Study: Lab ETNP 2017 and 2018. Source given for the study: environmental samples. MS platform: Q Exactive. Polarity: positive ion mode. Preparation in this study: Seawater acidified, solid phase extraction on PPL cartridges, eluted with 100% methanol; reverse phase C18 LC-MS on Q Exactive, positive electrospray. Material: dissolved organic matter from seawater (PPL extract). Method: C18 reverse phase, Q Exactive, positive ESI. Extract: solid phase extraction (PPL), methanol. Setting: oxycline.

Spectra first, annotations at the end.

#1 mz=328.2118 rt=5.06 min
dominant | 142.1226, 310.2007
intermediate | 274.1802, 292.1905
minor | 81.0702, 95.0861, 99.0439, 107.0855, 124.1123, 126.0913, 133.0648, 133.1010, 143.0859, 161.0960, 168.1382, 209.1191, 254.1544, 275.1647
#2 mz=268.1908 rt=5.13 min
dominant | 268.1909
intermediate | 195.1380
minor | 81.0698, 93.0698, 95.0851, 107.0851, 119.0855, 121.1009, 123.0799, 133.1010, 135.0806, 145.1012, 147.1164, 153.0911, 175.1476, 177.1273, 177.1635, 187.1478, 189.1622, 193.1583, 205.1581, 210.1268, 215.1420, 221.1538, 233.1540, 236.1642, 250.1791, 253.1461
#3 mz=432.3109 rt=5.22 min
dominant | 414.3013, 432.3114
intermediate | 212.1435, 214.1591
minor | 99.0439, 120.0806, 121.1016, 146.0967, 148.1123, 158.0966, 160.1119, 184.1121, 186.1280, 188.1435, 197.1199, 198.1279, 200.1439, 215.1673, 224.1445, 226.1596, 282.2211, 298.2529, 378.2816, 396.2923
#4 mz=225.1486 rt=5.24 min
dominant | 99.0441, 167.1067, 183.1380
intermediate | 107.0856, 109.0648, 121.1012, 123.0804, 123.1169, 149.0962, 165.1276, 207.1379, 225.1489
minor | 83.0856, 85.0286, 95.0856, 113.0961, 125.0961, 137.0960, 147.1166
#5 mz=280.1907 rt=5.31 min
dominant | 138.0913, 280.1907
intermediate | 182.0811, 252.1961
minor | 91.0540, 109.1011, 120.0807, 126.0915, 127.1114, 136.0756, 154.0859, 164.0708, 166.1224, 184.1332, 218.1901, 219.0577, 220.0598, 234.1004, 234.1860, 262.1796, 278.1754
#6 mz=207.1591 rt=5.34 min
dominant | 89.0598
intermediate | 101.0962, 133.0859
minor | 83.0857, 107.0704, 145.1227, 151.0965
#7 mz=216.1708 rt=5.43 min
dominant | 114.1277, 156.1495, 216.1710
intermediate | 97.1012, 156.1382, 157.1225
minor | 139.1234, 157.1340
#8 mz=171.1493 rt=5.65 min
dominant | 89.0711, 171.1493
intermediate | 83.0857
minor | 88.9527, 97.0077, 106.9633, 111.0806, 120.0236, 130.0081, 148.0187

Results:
1 (328.2118): Composition C17H30NO5+; not identified further.
Peaks: 81.0702 C6H9+ | 95.0861 C7H11+ | 99.0439 C5H7O2+ | 107.0855 C8H11+ | 124.1123 C8H14N+ | 126.0913 C7H12NO+ | 133.0648 C9H9O+ | 142.1226 C8H16NO+ | 168.1382 C10H18NO+ | 274.1802 C17H24NO2+ | 275.1647 C17H23O3+ | 292.1905 C17H26NO3+ | 310.2007 C17H28NO4+
2 (268.1908): Composition C15H26NO3+; not identified further.
Peaks: 81.0698 C6H9+ | 93.0698 C7H9+ | 95.0851 C7H11+ | 107.0851 C8H11+ | 119.0855 C9H11+ | 121.1009 C9H13+ | 123.0799 C8H11O+ | 133.1010 C10H13+ | 135.0806 C9H11O+ | 145.1012 C11H13+ | 147.1164 C11H15+ | 153.0911 C9H13O2+ | 175.1476 C13H19+ | 177.1273 C12H17O+ | 177.1635 C13H21+ | 187.1478 C14H19+ | 193.1583 C13H21O+ | 195.1380 C12H19O2+ | 205.1581 C14H21O+ | 221.1538 C14H21O2+ | 233.1540 C15H21O2+ | 236.1642 C14H22NO2+ | 268.1909 precursor
3 (432.3109): Composition C26H42NO4+; not identified further.
Peaks: 158.0966 C11H12N+ | 160.1119 C11H14N+ | 184.1121 C13H14N+ | 186.1280 C13H16N+ | 188.1435 C13H18N+ | 198.1279 C14H16N+ | 200.1439 C14H18N+ | 212.1435 C15H18N+ | 214.1591 C15H20N+ | 215.1673 C15H21N+• | 226.1596 C16H20N+ | 298.2529 C21H32N+ | 414.3013 C26H40NO3+ | 432.3114 precursor
4 (225.1486): Composition C13H21O3+; not identified further.
Peaks: 83.0856 C6H11+ | 99.0441 C5H7O2+ | 107.0856 C8H11+ | 109.0648 C7H9O+ | 121.1012 C9H13+ | 123.0804 C8H11O+ | 123.1169 C9H15+ | 125.0961 C8H13O+ | 137.0960 C9H13O+ | 147.1166 C11H15+ | 149.0962 C10H13O+ | 165.1276 C11H17O+ | 167.1067 C10H15O2+ | 183.1380 C11H19O2+ | 207.1379 C13H19O2+ | 225.1489 precursor
5 (280.1907): Composition C16H26NO3+; not identified further.
Peaks: 91.0540 C7H7+ | 109.1011 C8H13+ | 120.0807 C8H10N+ | 126.0915 C7H12NO+ | 136.0756 C8H10NO+ | 138.0913 C8H12NO+ | 164.0708 C9H10NO2+ | 166.1224 C10H16NO+ | 182.0811 C9H12NO3+ | 184.1332 C10H18NO2+ | 218.1901 C15H24N+ | 234.1860 C15H24NO+ | 252.1961 C15H26NO2+ | 262.1796 C16H24NO2+ | 280.1907 precursor
6 (207.1591): C10H22O4, seen as [M+H]+; assigned to Triethylene glycol monobutyl ether, CCCCOCCOCCOCCO. Class: Organooxygen compounds.
Chance of each structure for C10H22O4 [M+H]+: Triethylene glycol monobutyl ether, CCCCOCCOCCOCCO, p=98% | none of these, p=2%
Peaks: 83.0857 C6H11+ | 89.0598 C4H9O2+ | 101.0962 C6H13O+ | 107.0704 C4H11O3+ | 133.0859 C6H13O3+ | 151.0965 C6H15O4+
7 (216.1708): Likely formula C10H21N3O2 ([M+H]+, ion C10H22N3O2+). Class: Carboxylic acids and derivatives.
Peaks: 97.1012 C7H13+ | 114.1277 C7H16N+ | 139.1234 C8H15N2+ | 156.1382 C9H18NO+ | 156.1495 C8H18N3+ | 157.1225 C9H17O2+ | 157.1340 C8H17N2O+ | 216.1710 precursor
8 (171.1493): Likely formula C9H18N2O ([M+H]+, ion C9H19N2O+).
Chance of each structure for C9H18N2O [M+H]+: 2-amino-N-cyclohexylpropanamide, CC(N)C(=O)NC1CCCCC1, p=8% | 2-(methylamino)-N-(1-methylcyclopentyl)acetamide, CNCC(=O)NC1(C)CCCC1, p=4% | 1-Cyclohexyl-3-ethylurea, CCNC(=O)NC1CCCCC1, p=4% | none of these, p=84%
Peaks: 83.0857 C6H11+ | 89.0711 C3H9N2O+ | 111.0806 C7H11O+ | 171.1493 precursor
